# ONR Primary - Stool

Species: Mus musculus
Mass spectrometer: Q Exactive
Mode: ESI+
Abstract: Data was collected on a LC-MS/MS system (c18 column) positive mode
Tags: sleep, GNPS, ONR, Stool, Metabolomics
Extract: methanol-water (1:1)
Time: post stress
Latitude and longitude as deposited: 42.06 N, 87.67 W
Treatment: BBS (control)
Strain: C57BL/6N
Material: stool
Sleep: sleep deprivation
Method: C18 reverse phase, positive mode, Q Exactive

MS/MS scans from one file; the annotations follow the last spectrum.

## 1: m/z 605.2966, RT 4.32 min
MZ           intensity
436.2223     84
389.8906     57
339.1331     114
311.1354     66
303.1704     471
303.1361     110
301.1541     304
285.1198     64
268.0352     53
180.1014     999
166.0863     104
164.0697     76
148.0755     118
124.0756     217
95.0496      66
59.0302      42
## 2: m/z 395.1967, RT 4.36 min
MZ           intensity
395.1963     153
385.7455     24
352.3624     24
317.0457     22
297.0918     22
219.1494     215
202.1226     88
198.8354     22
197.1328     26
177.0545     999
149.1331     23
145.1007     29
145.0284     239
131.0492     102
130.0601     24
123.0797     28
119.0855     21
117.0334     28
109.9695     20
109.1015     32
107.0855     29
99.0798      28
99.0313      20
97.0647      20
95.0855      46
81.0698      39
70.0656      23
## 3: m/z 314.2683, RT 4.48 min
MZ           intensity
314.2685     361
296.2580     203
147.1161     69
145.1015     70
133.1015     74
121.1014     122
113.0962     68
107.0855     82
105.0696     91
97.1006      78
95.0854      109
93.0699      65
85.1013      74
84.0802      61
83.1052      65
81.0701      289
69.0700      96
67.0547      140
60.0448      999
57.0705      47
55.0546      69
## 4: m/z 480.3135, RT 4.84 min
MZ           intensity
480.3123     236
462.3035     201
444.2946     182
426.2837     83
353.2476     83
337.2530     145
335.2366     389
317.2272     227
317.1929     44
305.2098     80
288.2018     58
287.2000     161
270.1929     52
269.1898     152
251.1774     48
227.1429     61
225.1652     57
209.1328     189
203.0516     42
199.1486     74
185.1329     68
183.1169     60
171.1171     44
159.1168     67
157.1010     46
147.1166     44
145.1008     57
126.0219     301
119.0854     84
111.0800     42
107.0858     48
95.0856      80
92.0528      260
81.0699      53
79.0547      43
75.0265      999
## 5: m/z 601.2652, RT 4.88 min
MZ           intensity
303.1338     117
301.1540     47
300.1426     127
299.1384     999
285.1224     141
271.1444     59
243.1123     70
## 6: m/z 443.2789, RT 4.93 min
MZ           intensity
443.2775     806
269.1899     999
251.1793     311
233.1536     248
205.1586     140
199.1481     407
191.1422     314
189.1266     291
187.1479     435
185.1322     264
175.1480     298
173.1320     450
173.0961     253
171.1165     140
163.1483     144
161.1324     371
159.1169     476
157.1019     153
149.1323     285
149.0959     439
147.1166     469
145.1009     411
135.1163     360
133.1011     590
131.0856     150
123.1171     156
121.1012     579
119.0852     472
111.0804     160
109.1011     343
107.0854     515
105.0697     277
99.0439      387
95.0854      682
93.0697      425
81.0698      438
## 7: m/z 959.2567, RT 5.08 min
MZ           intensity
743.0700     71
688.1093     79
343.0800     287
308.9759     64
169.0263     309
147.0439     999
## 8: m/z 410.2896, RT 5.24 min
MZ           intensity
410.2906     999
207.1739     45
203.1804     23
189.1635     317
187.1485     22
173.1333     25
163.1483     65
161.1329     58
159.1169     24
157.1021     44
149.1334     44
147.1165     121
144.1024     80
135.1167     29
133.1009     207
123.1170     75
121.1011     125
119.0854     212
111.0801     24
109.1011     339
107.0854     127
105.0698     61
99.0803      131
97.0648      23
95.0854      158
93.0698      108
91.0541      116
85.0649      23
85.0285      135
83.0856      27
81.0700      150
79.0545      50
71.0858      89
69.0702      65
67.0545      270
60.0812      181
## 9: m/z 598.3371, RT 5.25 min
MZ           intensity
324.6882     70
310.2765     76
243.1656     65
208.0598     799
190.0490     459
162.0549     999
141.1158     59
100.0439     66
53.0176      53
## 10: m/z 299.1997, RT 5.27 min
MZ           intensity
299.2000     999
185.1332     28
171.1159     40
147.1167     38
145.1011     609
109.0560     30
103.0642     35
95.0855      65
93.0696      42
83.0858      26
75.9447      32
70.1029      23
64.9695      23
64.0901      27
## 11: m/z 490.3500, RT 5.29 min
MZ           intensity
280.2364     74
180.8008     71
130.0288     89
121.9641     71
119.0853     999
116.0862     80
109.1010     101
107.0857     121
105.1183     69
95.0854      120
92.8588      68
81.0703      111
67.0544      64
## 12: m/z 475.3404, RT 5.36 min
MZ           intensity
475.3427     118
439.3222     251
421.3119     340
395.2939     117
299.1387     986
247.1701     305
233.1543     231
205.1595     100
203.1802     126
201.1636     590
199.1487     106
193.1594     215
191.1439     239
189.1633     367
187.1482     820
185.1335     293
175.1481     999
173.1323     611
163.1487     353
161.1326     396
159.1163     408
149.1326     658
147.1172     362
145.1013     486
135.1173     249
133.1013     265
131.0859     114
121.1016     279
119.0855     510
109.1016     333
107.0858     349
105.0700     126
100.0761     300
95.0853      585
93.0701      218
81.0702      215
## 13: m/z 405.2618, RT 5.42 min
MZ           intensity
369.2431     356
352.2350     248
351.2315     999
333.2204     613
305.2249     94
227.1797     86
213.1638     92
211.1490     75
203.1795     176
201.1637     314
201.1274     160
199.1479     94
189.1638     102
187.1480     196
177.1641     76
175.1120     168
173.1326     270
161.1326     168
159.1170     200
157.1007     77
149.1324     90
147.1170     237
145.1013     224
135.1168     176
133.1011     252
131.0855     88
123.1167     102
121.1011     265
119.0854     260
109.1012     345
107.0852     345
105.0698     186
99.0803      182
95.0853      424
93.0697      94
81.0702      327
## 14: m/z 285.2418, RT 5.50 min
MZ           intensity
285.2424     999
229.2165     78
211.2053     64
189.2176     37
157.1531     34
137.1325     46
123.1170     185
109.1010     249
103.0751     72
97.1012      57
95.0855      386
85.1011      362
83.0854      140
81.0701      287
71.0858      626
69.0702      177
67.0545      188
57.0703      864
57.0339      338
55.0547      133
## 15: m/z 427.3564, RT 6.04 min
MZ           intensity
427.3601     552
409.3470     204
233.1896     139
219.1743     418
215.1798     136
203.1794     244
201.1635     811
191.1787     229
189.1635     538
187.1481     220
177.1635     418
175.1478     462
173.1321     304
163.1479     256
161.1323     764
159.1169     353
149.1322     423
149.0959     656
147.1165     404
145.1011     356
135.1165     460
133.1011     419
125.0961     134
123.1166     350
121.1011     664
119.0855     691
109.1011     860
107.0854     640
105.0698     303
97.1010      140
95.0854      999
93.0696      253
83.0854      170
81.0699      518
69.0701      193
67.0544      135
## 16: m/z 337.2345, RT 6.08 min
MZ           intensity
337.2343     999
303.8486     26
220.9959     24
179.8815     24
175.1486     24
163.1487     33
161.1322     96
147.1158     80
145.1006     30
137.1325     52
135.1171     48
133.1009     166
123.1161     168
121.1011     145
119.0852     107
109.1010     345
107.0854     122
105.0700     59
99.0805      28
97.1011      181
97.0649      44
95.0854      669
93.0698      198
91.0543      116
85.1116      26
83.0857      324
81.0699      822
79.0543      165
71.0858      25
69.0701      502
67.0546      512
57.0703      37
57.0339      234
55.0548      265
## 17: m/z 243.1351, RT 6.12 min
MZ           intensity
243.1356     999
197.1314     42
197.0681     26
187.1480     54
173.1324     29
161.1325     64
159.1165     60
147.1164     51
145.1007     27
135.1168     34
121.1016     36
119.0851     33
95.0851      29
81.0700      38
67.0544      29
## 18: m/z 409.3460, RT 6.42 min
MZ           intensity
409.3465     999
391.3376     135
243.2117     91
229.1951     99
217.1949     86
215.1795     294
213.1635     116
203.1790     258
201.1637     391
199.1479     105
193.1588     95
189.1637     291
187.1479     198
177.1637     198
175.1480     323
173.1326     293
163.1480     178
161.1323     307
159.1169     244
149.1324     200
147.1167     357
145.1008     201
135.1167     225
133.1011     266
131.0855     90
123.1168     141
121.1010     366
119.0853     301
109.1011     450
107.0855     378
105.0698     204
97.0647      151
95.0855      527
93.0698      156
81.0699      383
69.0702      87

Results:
1 (605.2966): Likely formula C33H40N4O7 ([M+H]+, ion C33H41N4O7+).
Peak formulas, by exact mass: 95.0496 C6H7O+; 124.0756 C7H10NO+; 148.0755 C9H10NO+; 164.0697 C9H10NO2+; 166.0863 C9H12NO2+; 180.1014 C10H14NO2+; 285.1198 C11H17N4O5+; 301.1541 C17H21N2O3+; 303.1361 C19H17N3O+•; 303.1704 C17H23N2O3+; 311.1354 C13H19N4O5+; 339.1331 C19H19N2O4+; 436.2223 C25H30N3O4+
2 (395.1967): Likely formula C23H26N2O4 ([M+H]+, ion C23H27N2O4+). Class: Cinnamic acids and derivatives.
Structure candidates for C23H26N2O4 [M+H]+, most likely first: 9% COc1cc(C=CC(=O)N(CCCCN)C(=O)C=Cc2ccccc2)ccc1O (in silico); 5% COc1cc(C=CC(O)=NCCCCNC(=O)C=Cc2ccccc2)ccc1O (in silico); 86% other
Peak formulas, by exact mass: 95.0855 C7H11+; 131.0492 C9H7O+; 145.0284 C9H5O2+; 177.0545 C10H9O3+; 202.1226 C13H16NO+; 219.1494 C13H19N2O+; 395.1963 C23H27N2O4+ precursor
3 (314.2683): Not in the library, but it fragments like 3-hydroxyhexadecanoyl glycine (CCCCCCCCCCCCCC(O)CC(=O)NCC(=O)O) offset by -15.9949 = -O. 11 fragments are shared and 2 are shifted. Likely C18H35NO3, observed as [M+H]+. The link is tentative.
Peak formulas, by exact mass: 55.0546 C4H7+; 57.0705 C4H9+; 60.0448 C2H6NO+; 67.0547 C5H7+; 69.0700 C5H9+; 81.0701 C6H9+; 85.1013 C6H13+; 93.0699 C7H9+; 95.0854 C7H11+; 97.1006 C7H13+; 107.0855 C8H11+; 121.1014 C9H13+; 296.2580 C18H34NO2+; 314.2685 C18H36NO3+ precursor
4 (480.3135): The ion is C27H46NO4S+. (p = 0.99).
Peak formulas, by exact mass: 75.0265 C3H7S+; 79.0547 C6H7+; 81.0699 C6H9+; 92.0528 C3H10NS+; 95.0856 C7H11+; 107.0858 C8H11+; 111.0800 C7H11O+; 119.0854 C9H11+; 126.0219 C2H8NO3S+; 145.1008 C11H13+; 147.1166 C11H15+; 157.1010 C12H13+; 159.1168 C12H15+; 171.1171 C13H15+; 183.1169 C14H15+; 185.1329 C14H17+; 199.1486 C15H19+; 203.0516 C12H11OS+; 209.1328 C16H17+; 227.1429 C16H19O+; 269.1898 C19H25O+; 287.2000 C19H27O2+; 305.2098 C19H29O3+; 317.1929 C20H29OS+; 317.2272 C24H29+; 335.2366 C24H31O+; 337.2530 C24H33O+; 353.2476 C24H33O2+; 426.2837 C27H40NOS+; 444.2946 C27H42NO2S+; 462.3035 C27H44NO3S+; 480.3123 C27H46NO4S+ precursor
5 (601.2652): The ion is C33H37N4O7+. (p = 0.95).
Peak formulas, by exact mass: 243.1123 C14H15N2O2+; 271.1444 C16H19N2O2+; 285.1224 C16H17N2O3+; 299.1384 C17H19N2O3+; 301.1540 C17H21N2O3+; 303.1338 C16H19N2O4+
6 (443.2789): The ion is C27H39O5+. (p = 0.92).
Peak formulas, by exact mass: 81.0698 C6H9+; 93.0697 C7H9+; 95.0854 C7H11+; 99.0439 C5H7O2+; 105.0697 C8H9+; 107.0854 C8H11+; 109.1011 C8H13+; 111.0804 C7H11O+; 119.0852 C9H11+; 121.1012 C9H13+; 123.1171 C9H15+; 131.0856 C10H11+; 133.1011 C10H13+; 135.1163 C10H15+; 145.1009 C11H13+; 147.1166 C11H15+; 149.0959 C10H13O+; 149.1323 C11H17+; 157.1019 C12H13+; 159.1169 C12H15+; 161.1324 C12H17+; 163.1483 C12H19+; 171.1165 C13H15+; 173.0961 C12H13O+; 173.1320 C13H17+; 175.1480 C13H19+; 185.1322 C14H17+; 187.1479 C14H19+; 189.1266 C13H17O+; 191.1422 C13H19O+; 199.1481 C15H19+; 205.1586 C14H21O+; 233.1536 C15H21O2+; 251.1793 C19H23+; 269.1899 C19H25O+; 443.2775 C27H39O5+ precursor
7 (959.2567): Not annotated.
8 (410.2896): The ion is C23H40NO5+.
Peak formulas, by exact mass: 60.0812 C3H10N+; 67.0545 C5H7+; 69.0702 C5H9+; 71.0858 C5H11+; 79.0545 C6H7+; 81.0700 C6H9+; 83.0856 C6H11+; 85.0285 C4H5O2+; 85.0649 C5H9O+; 91.0541 C7H7+; 93.0698 C7H9+; 95.0854 C7H11+; 97.0648 C6H9O+; 99.0803 C6H11O+; 105.0698 C8H9+; 107.0854 C8H11+; 109.1011 C8H13+; 111.0801 C7H11O+; 119.0854 C9H11+; 121.1011 C9H13+; 123.1170 C9H15+; 133.1009 C10H13+; 135.1167 C10H15+; 144.1024 C7H14NO2+; 147.1165 C11H15+; 159.1169 C12H15+; 161.1329 C12H17+; 163.1483 C12H19+; 173.1333 C13H17+; 187.1485 C14H19+; 189.1635 C14H21+; 207.1739 C14H23O+; 410.2906 C23H40NO5+ precursor
9 (598.3371): Not annotated.
10 (299.1997): The ion is C20H27O2+. (p = 1.00).
Structure candidates, most likely first: 30% CC(C)(O)c1ccc2c(c1)CCC1C(C)(C(=O)O)CCCC21C as [M+H-H2O]+; 12% C#CC1(O)CCC2C3CCC4=CC(O)CCC4=C3CCC21C as [M+H]+; 6% CC(C)c1ccc2c(c1)C(O)CC1C(C)(C(=O)O)CCCC21C as [M+H-H2O]+; 4% C=CCc1ccc2c(c1)CCC1C(C)(C(=O)O)CCCC21C as [M+H]+; 4% C=C(C)c1ccc2c(c1)CCC1C(C)(C(=O)O)CCCC21C as [M+H]+; 44% other
Peak formulas, by exact mass: 83.0858 C6H11+; 93.0696 C7H9+; 95.0855 C7H11+; 145.1011 C11H13+; 147.1167 C11H15+; 171.1159 C13H15+; 185.1332 C14H17+; 299.2000 C20H27O2+ precursor
11 (490.3500): The ion is C27H49NNaO5+. This ion alone may not settle the call. (p = 0.95).
Peak formulas, by exact mass: 67.0544 C5H7+; 81.0703 C6H9+; 95.0854 C7H11+; 107.0857 C8H11+; 109.1010 C8H13+; 119.0853 C9H11+
12 (475.3404): Likely formula C29H46O5 ([M+H]+, ion C29H47O5+). (p = 0.91).
Peak formulas, by exact mass: 81.0702 C6H9+; 93.0701 C7H9+; 95.0853 C7H11+; 105.0700 C8H9+; 107.0858 C8H11+; 109.1016 C8H13+; 119.0855 C9H11+; 121.1016 C9H13+; 131.0859 C10H11+; 133.1013 C10H13+; 135.1173 C10H15+; 145.1013 C11H13+; 147.1172 C11H15+; 149.1326 C11H17+; 159.1163 C12H15+; 161.1326 C12H17+; 163.1487 C12H19+; 173.1323 C13H17+; 175.1481 C13H19+; 187.1482 C14H19+; 189.1633 C14H21+; 191.1439 C13H19O+; 193.1594 C13H21O+; 199.1487 C15H19+; 201.1636 C15H21+; 203.1802 C15H23+; 205.1595 C14H21O+; 233.1543 C15H21O2+; 247.1701 C16H23O2+; 395.2939 C27H39O2+; 439.3222 C29H43O3+; 475.3427 C29H47O5+ precursor
13 (405.2618): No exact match. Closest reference: Muricholic acid, CC(CCC(=O)O)C1CCC2C3C(O)C(O)C4CC(O)CCC4(C)C3CCC12C ([M+H]+ 409.2949), shifted by -4.0313 (-H4). (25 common, 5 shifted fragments) Likely C24H36O5, observed as [M+H]+. Treat the relationship as a lead only.
Peak formulas, by exact mass: 81.0702 C6H9+; 93.0697 C7H9+; 95.0853 C7H11+; 105.0698 C8H9+; 107.0852 C8H11+; 109.1012 C8H13+; 119.0854 C9H11+; 121.1011 C9H13+; 131.0855 C10H11+; 133.1011 C10H13+; 135.1168 C10H15+; 145.1013 C11H13+; 147.1170 C11H15+; 149.1324 C11H17+; 157.1007 C12H13+; 159.1170 C12H15+; 161.1326 C12H17+; 173.1326 C13H17+; 187.1480 C14H19+; 199.1479 C15H19+; 201.1637 C15H21+; 213.1638 C16H21+; 227.1797 C17H23+; 305.2249 C23H29+; 333.2204 C24H29O+; 351.2315 C24H31O2+; 369.2431 C24H33O3+
14 (285.2418): The ion is C17H33O3+. Class: Glycerolipids.
Peak formulas, by exact mass: 55.0547 C4H7+; 57.0339 C3H5O+; 57.0703 C4H9+; 67.0545 C5H7+; 69.0702 C5H9+; 71.0858 C5H11+; 81.0701 C6H9+; 83.0854 C6H11+; 85.1011 C6H13+; 95.0855 C7H11+; 97.1012 C7H13+; 103.0751 C5H11O2+; 109.1010 C8H13+; 123.1170 C9H15+; 137.1325 C10H17+; 211.2053 C14H27O+; 229.2165 C14H29O2+; 285.2424 C17H33O3+ precursor
15 (427.3564): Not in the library, but it fragments like 17(21)-Hopen-6-one (CC(C)C1=C2CCC3(C)C(CCC4C5(C)CCCC(C)(C)C5C(=O)CC43C)C2(C)CC1) offset by +1.9793 = +O -CH2. (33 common, 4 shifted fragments) So [M+H]+ of C29H46O2. The scaffold is a hypothesis.
Peak formulas, by exact mass: 67.0544 C5H7+; 69.0701 C5H9+; 81.0699 C6H9+; 83.0854 C6H11+; 93.0696 C7H9+; 95.0854 C7H11+; 97.1010 C7H13+; 105.0698 C8H9+; 107.0854 C8H11+; 109.1011 C8H13+; 119.0855 C9H11+; 121.1011 C9H13+; 123.1166 C9H15+; 125.0961 C8H13O+; 133.1011 C10H13+; 135.1165 C10H15+; 145.1011 C11H13+; 147.1165 C11H15+; 149.0959 C10H13O+; 149.1322 C11H17+; 159.1169 C12H15+; 161.1323 C12H17+; 163.1479 C12H19+; 173.1321 C13H17+; 175.1478 C13H19+; 177.1635 C13H21+; 189.1635 C14H21+; 191.1787 C14H23+; 201.1635 C15H21+; 203.1794 C15H23+; 219.1743 C15H23O+; 409.3470 C29H45O+; 427.3601 C29H47O2+ precursor
16 (337.2345): Best ion formula, uncertain: C18H34NaO4+. (p = 0.53).
Peak formulas, by exact mass: 55.0548 C4H7+; 57.0339 C3H5O+; 57.0703 C4H9+; 67.0546 C5H7+; 69.0701 C5H9+; 79.0543 C6H7+; 81.0699 C6H9+; 83.0857 C6H11+; 91.0543 C7H7+; 93.0698 C7H9+; 95.0854 C7H11+; 97.0649 C6H9O+; 97.1011 C7H13+; 105.0700 C8H9+; 107.0854 C8H11+; 109.1010 C8H13+; 119.0852 C9H11+; 121.1011 C9H13+; 123.1161 C9H15+; 133.1009 C10H13+; 135.1171 C10H15+; 137.1325 C10H17+; 147.1158 C11H15+; 161.1322 C12H17+; 163.1487 C12H19+; 337.2343 C18H34NaO4+ precursor
17 (243.1351): The ion is C14H20NaO2+. This ion alone may not settle the call. (p = 0.97).
Peak formulas, by exact mass: 67.0544 C5H7+; 81.0700 C6H9+; 95.0851 C7H11+; 119.0851 C9H11+; 121.1016 C9H13+; 135.1168 C10H15+; 145.1007 C11H13+; 147.1164 C11H15+; 159.1165 C12H15+; 161.1325 C12H17+; 173.1324 C13H17+; 243.1356 C14H20NaO2+ precursor
18 (409.3460): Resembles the [M+H-H2O]+ spectrum of 24-oxocholesterol (LMST01010133) (CC(C)C(=O)CCC(C)C1CCC2C3CC=C4CC(O)CCC4(C)C3CCC12C, m/z 383.3308); the precursor differs by +C2H2. (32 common, 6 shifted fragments) That gives C29H45O+. Reads as C2H2 more (two carbons and a double bond). The link is tentative.
Peak formulas, by exact mass: 69.0702 C5H9+; 81.0699 C6H9+; 93.0698 C7H9+; 95.0855 C7H11+; 97.0647 C6H9O+; 105.0698 C8H9+; 107.0855 C8H11+; 109.1011 C8H13+; 119.0853 C9H11+; 121.1010 C9H13+; 123.1168 C9H15+; 131.0855 C10H11+; 133.1011 C10H13+; 135.1167 C10H15+; 145.1008 C11H13+; 147.1167 C11H15+; 149.1324 C11H17+; 159.1169 C12H15+; 161.1323 C12H17+; 163.1480 C12H19+; 173.1326 C13H17+; 175.1480 C13H19+; 177.1637 C13H21+; 187.1479 C14H19+; 189.1637 C14H21+; 199.1479 C15H19+; 201.1637 C15H21+; 203.1790 C15H23+; 213.1635 C16H21+; 215.1795 C16H23+; 229.1951 C17H25+; 243.2117 C18H27+; 409.3465 C29H45O+ precursor
